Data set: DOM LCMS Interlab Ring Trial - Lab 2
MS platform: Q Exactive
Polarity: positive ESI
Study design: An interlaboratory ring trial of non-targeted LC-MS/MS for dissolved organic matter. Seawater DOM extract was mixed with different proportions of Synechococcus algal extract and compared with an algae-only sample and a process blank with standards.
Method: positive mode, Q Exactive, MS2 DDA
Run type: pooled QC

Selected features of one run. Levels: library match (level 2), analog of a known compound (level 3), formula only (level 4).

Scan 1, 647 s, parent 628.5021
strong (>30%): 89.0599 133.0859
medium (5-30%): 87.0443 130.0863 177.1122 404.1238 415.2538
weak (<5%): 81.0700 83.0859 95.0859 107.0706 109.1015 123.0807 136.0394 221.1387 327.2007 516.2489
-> C32H70NO10+; most likely C32H66O10 as [M+NH4]+. No structure assigned.
Chance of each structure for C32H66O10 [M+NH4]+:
CCCCCCCCCCCCCCOCCOCCOCCOCCOCCOCCOCCOCCOCCO 0.50
not listed 0.50
Peaks:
87.0443 = C4H7O2+
89.0599 = C4H9O2+
133.0859 = C6H13O3+
177.1122 = C8H17O4+
415.2538 = C18H39O10+

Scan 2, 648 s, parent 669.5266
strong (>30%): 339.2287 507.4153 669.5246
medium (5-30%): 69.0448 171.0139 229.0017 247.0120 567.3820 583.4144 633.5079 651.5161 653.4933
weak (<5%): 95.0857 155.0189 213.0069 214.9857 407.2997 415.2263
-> The ion is C34H73N2O10+. This ion alone may not settle the call.
Peaks:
69.0448 = C3H5N2+
95.0857 = C7H11+
155.0189 = C3H7O7+
171.0139 = C3H7O8+
339.2287 = C18H31N2O4+
407.2997 = C21H43O7+
633.5079 = C34H69N2O8+ loss of 2 H2O
651.5161 = C34H71N2O9+ loss of H2O
653.4933 = C33H69N2O10+ loss of CH4
669.5246 = C34H73N2O10+ precursor

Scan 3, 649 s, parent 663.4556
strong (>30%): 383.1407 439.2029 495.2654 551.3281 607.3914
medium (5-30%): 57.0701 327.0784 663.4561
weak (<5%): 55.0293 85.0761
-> The ion is C42H64O4P+. Likely class: Organic phosphoric acids and derivatives.
Peaks:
57.0701 = C4H9+
327.0784 = C18H16O4P+
383.1407 = C22H24O4P+
439.2029 = C26H32O4P+
495.2654 = C30H40O4P+ loss of C12H24
551.3281 = C34H48O4P+ loss of C8H16
607.3914 = C38H56O4P+ loss of C4H8
663.4561 = C42H64O4P+ precursor

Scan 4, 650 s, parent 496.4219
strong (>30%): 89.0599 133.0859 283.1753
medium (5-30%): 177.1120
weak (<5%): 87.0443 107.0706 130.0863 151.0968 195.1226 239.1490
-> C26H58NO7+; most likely C26H54O7 as [M+NH4]+. No structure assigned. Likely class: Organooxygen compounds.
Chance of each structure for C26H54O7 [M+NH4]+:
3,6,9,12,15,18-Hexaoxadotriacontan-1-ol, CCCCCCCCCCCCCCOCCOCCOCCOCCOCCOCCO 0.30
CCCCCCCCCCCCC(C)OCCOCCOCCOCCOCCOCCO (in silico) 0.07
not listed 0.63
Peaks:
283.1753 = C12H27O7+

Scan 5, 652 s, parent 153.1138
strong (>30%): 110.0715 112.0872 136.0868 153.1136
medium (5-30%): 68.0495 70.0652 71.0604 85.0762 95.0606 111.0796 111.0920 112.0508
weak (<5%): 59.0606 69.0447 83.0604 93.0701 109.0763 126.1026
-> The ion is C7H13N4+.
Peaks:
59.0606 = C2H7N2+ loss of C5H6N2
68.0495 = C4H6N+ loss of C3H7N3
69.0447 = C3H5N2+ loss of C4H8N2
70.0652 = C4H8N+ loss of C3H5N3
71.0604 = C3H7N2+ loss of C4H6N2
85.0762 = C4H9N2+ loss of C3H4N2
95.0606 = C5H7N2+ loss of C2H6N2
109.0763 = C6H9N2+ loss of CH4N2
110.0715 = C5H8N3+ loss of C2H5N
111.0920 = C6H11N2+ loss of CH2N2
112.0872 = C5H10N3+ loss of C2H3N
126.1026 = C6H12N3+ loss of HCN
136.0868 = C7H10N3+ loss of NH3
153.1136 = C7H13N4+ precursor

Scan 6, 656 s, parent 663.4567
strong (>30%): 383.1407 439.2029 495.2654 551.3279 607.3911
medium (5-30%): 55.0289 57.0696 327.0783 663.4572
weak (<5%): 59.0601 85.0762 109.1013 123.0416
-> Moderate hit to Tris(2,4-di-tert-butylphenyl)phosphate, CC(C)(C)c1ccc(OP(=O)(Oc2ccc(C(C)(C)C)cc2C(C)(C)C)Oc2ccc(C(C)(C)C)cc2C(C)(C)C)c(C(C)(C)C)c1; C42H63O4P as [M+H]+. The formula is firmer than the structure. Class: Organic acids and derivatives > Organic phosphoric acids and derivatives.
Peaks:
383.1407 = C22H24O4P+
439.2029 = C26H32O4P+
495.2654 = C30H40O4P+ loss of C12H24
551.3279 = C34H48O4P+ loss of C8H16
607.3911 = C38H56O4P+ loss of C4H8
663.4572 = C42H64O4P+ precursor

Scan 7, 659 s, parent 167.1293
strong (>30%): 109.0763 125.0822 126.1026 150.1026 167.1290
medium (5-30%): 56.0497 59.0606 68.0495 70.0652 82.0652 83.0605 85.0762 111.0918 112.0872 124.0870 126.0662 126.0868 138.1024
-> The ion is C8H15N4+.
Peaks:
56.0497 = C3H6N+ loss of C5H9N3
59.0606 = C2H7N2+ loss of C6H8N2
68.0495 = C4H6N+ loss of C4H9N3
70.0652 = C4H8N+ loss of C4H7N3
82.0652 = C5H8N+ loss of C3H7N3
83.0605 = C4H7N2+ loss of C4H8N2
85.0762 = C4H9N2+ loss of C4H6N2
109.0763 = C6H9N2+ loss of C2H6N2
111.0918 = C6H11N2+ loss of C2H4N2
112.0872 = C5H10N3+ loss of C3H5N
124.0870 = C6H10N3+ loss of C2H5N
125.0822 = C5H9N4+ loss of C3H6
126.1026 = C6H12N3+ loss of C2H3N
138.1024 = C7H12N3+ loss of CH3N
150.1026 = C8H12N3+ loss of NH3
167.1290 = C8H15N4+ precursor

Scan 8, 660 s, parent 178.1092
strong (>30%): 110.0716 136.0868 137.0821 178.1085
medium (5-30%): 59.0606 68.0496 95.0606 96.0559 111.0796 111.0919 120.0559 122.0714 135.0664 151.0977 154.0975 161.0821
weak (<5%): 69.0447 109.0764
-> The ion is C8H12N5+.
Peaks:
59.0606 = C2H7N2+ loss of C6H5N3
68.0496 = C4H6N+ loss of C4H6N4
69.0447 = C3H5N2+ loss of C5H7N3
95.0606 = C5H7N2+ loss of C3H5N3
96.0559 = C4H6N3+ loss of C4H6N2
109.0764 = C6H9N2+ loss of C2H3N3
110.0716 = C5H8N3+ loss of C3H4N2
111.0919 = C6H11N2+ loss of C2HN3
120.0559 = C6H6N3+ loss of C2H6N2
122.0714 = C6H8N3+ loss of C2H4N2
135.0664 = C6H7N4+ loss of C2H5N
136.0868 = C7H10N3+ loss of CH2N2
137.0821 = C6H9N4+ loss of C2H3N
151.0977 = C7H11N4+ loss of HCN
161.0821 = C8H9N4+ loss of NH3
178.1085 = C8H12N5+ precursor

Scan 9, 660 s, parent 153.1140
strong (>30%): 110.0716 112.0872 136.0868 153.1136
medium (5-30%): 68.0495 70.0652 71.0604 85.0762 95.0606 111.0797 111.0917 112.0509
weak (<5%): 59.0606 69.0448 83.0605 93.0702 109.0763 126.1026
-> The ion is C7H13N4+.
Peaks:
59.0606 = C2H7N2+ loss of C5H6N2
68.0495 = C4H6N+ loss of C3H7N3
69.0448 = C3H5N2+ loss of C4H8N2
70.0652 = C4H8N+ loss of C3H5N3
71.0604 = C3H7N2+ loss of C4H6N2
85.0762 = C4H9N2+ loss of C3H4N2
95.0606 = C5H7N2+ loss of C2H6N2
109.0763 = C6H9N2+ loss of CH4N2
110.0716 = C5H8N3+ loss of C2H5N
111.0917 = C6H11N2+ loss of CH2N2
112.0872 = C5H10N3+ loss of C2H3N
126.1026 = C6H12N3+ loss of HCN
136.0868 = C7H10N3+ loss of NH3
153.1136 = C7H13N4+ precursor

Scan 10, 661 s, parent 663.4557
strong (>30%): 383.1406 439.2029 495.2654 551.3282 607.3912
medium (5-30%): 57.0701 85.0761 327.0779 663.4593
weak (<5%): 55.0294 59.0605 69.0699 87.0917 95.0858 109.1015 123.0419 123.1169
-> C42H63O4P, [M+H]+: Tris(2,4-di-tert-butylphenyl)phosphate or an isomer (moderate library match). CC(C)(C)c1ccc(OP(=O)(Oc2ccc(C(C)(C)C)cc2C(C)(C)C)Oc2ccc(C(C)(C)C)cc2C(C)(C)C)c(C(C)(C)C)c1.
Peaks:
383.1406 = C22H24O4P+
439.2029 = C26H32O4P+
495.2654 = C30H40O4P+ loss of C12H24
551.3282 = C34H48O4P+ loss of C8H16
607.3912 = C38H56O4P+ loss of C4H8
663.4593 = C42H64O4P+ precursor

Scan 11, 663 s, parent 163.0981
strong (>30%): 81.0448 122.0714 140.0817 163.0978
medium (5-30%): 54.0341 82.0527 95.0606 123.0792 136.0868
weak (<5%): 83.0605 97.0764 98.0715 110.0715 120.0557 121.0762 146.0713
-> The ion is C8H11N4+.
Peaks:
54.0341 = C3H4N+ loss of C5H7N3
81.0448 = C4H5N2+ loss of C4H6N2
95.0606 = C5H7N2+ loss of C3H4N2
121.0762 = C7H9N2+ loss of CH2N2
122.0714 = C6H8N3+ loss of C2H3N
123.0792 = C6H9N3+•
136.0868 = C7H10N3+ loss of HCN
146.0713 = C8H8N3+ loss of NH3
163.0978 = C8H11N4+ precursor

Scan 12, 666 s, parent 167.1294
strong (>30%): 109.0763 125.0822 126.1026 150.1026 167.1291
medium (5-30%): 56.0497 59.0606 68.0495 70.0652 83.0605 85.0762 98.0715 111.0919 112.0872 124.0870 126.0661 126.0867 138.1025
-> The ion is C8H15N4+.
Peaks:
56.0497 = C3H6N+ loss of C5H9N3
59.0606 = C2H7N2+ loss of C6H8N2
68.0495 = C4H6N+ loss of C4H9N3
70.0652 = C4H8N+ loss of C4H7N3
83.0605 = C4H7N2+ loss of C4H8N2
85.0762 = C4H9N2+ loss of C4H6N2
98.0715 = C4H8N3+ loss of C4H7N
109.0763 = C6H9N2+ loss of C2H6N2
111.0919 = C6H11N2+ loss of C2H4N2
112.0872 = C5H10N3+ loss of C3H5N
124.0870 = C6H10N3+ loss of C2H5N
125.0822 = C5H9N4+ loss of C3H6
126.1026 = C6H12N3+ loss of C2H3N
138.1025 = C7H12N3+ loss of CH3N
150.1026 = C8H12N3+ loss of NH3
167.1291 = C8H15N4+ precursor

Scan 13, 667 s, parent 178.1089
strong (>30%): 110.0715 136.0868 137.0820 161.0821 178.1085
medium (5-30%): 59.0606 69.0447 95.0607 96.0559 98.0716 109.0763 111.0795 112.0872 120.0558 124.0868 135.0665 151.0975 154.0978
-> The ion is C8H12N5+.
Peaks:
59.0606 = C2H7N2+ loss of C6H5N3
69.0447 = C3H5N2+ loss of C5H7N3
95.0607 = C5H7N2+ loss of C3H5N3
96.0559 = C4H6N3+ loss of C4H6N2
98.0716 = C4H8N3+ loss of C4H4N2
109.0763 = C6H9N2+ loss of C2H3N3
110.0715 = C5H8N3+ loss of C3H4N2
112.0872 = C5H10N3+ loss of C3H2N2
120.0558 = C6H6N3+ loss of C2H6N2
124.0868 = C6H10N3+ loss of C2H2N2
135.0665 = C6H7N4+ loss of C2H5N
136.0868 = C7H10N3+ loss of CH2N2
137.0820 = C6H9N4+ loss of C2H3N
151.0975 = C7H11N4+ loss of HCN
161.0821 = C8H9N4+ loss of NH3
178.1085 = C8H12N5+ precursor

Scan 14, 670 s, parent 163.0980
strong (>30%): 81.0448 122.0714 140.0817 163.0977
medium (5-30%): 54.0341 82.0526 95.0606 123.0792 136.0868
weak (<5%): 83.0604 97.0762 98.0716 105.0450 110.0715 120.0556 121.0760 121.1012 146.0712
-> The ion is C8H11N4+.
Peaks:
54.0341 = C3H4N+ loss of C5H7N3
81.0448 = C4H5N2+ loss of C4H6N2
95.0606 = C5H7N2+ loss of C3H4N2
121.0760 = C7H9N2+ loss of CH2N2
122.0714 = C6H8N3+ loss of C2H3N
123.0792 = C6H9N3+•
136.0868 = C7H10N3+ loss of HCN
146.0712 = C8H8N3+ loss of NH3
163.0977 = C8H11N4+ precursor

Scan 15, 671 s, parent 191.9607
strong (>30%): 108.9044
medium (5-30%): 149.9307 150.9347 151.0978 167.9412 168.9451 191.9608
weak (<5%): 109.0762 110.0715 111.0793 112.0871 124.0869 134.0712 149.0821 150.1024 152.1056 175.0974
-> No confident match or formula.

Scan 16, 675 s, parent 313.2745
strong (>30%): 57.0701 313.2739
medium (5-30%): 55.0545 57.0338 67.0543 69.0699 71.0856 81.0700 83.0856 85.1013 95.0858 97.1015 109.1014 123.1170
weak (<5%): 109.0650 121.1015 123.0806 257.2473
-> The ion is C19H37O3+. Likely class: Glycerolipids.
Peaks:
55.0545 = C4H7+
57.0338 = C3H5O+
57.0701 = C4H9+
67.0543 = C5H7+
69.0699 = C5H9+
71.0856 = C5H11+
81.0700 = C6H9+
83.0856 = C6H11+
85.1013 = C6H13+
95.0858 = C7H11+
97.1015 = C7H13+
109.0650 = C7H9O+
109.1014 = C8H13+
121.1015 = C9H13+ loss of C10H24O3
123.0806 = C8H11O+ loss of C11H26O2
123.1170 = C9H15+ loss of C10H22O3
257.2473 = C16H33O2+ loss of C3H4O
313.2739 = C19H37O3+ precursor

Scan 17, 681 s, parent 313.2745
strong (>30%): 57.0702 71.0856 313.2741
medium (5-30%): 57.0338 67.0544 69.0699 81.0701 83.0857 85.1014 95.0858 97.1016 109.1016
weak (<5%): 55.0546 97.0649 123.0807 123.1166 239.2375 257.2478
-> The ion is C19H37O3+. Likely class: Glycerolipids.
Peaks:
55.0546 = C4H7+
57.0338 = C3H5O+
57.0702 = C4H9+
67.0544 = C5H7+
69.0699 = C5H9+
71.0856 = C5H11+
81.0701 = C6H9+
83.0857 = C6H11+
85.1014 = C6H13+
95.0858 = C7H11+
97.0649 = C6H9O+
97.1016 = C7H13+
109.1016 = C8H13+
123.0807 = C8H11O+ loss of C11H26O2
123.1166 = C9H15+ loss of C10H22O3
239.2375 = C16H31O+ loss of C3H6O2
257.2478 = C16H33O2+ loss of C3H4O
313.2741 = C19H37O3+ precursor

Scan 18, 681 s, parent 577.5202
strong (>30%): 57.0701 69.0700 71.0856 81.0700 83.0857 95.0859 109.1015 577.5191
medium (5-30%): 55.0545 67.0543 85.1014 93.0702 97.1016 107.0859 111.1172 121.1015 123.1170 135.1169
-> The ion is C37H69O4+.
Peaks:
55.0545 = C4H7+
57.0701 = C4H9+
67.0543 = C5H7+
69.0700 = C5H9+
71.0856 = C5H11+
81.0700 = C6H9+
83.0857 = C6H11+
85.1014 = C6H13+
93.0702 = C7H9+
95.0859 = C7H11+
97.1016 = C7H13+
107.0859 = C8H11+
109.1015 = C8H13+
111.1172 = C8H15+
121.1015 = C9H13+
123.1170 = C9H15+
135.1169 = C10H15+
577.5191 = C37H69O4+ precursor

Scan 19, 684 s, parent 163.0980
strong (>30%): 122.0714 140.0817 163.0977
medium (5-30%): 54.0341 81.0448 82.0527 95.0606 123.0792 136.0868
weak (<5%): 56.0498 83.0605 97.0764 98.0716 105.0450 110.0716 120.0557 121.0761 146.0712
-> The ion is C8H11N4+.
Peaks:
54.0341 = C3H4N+ loss of C5H7N3
81.0448 = C4H5N2+ loss of C4H6N2
95.0606 = C5H7N2+ loss of C3H4N2
121.0761 = C7H9N2+ loss of CH2N2
122.0714 = C6H8N3+ loss of C2H3N
123.0792 = C6H9N3+•
136.0868 = C7H10N3+ loss of HCN
146.0712 = C8H8N3+ loss of NH3
163.0977 = C8H11N4+ precursor

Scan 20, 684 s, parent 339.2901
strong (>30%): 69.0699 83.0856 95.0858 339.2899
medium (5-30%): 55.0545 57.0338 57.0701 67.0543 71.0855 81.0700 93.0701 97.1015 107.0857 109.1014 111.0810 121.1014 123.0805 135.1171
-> The ion is C21H39O3+. Likely class: Glycerolipids.
Peaks:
55.0545 = C4H7+
57.0338 = C3H5O+
57.0701 = C4H9+
67.0543 = C5H7+
69.0699 = C5H9+
71.0855 = C5H11+
81.0700 = C6H9+
83.0856 = C6H11+
93.0701 = C7H9+
95.0858 = C7H11+
97.1015 = C7H13+
107.0857 = C8H11+
109.1014 = C8H13+
111.0810 = C7H11O+
121.1014 = C9H13+
123.0805 = C8H11O+
135.1171 = C10H15+
339.2899 = C21H39O3+ precursor
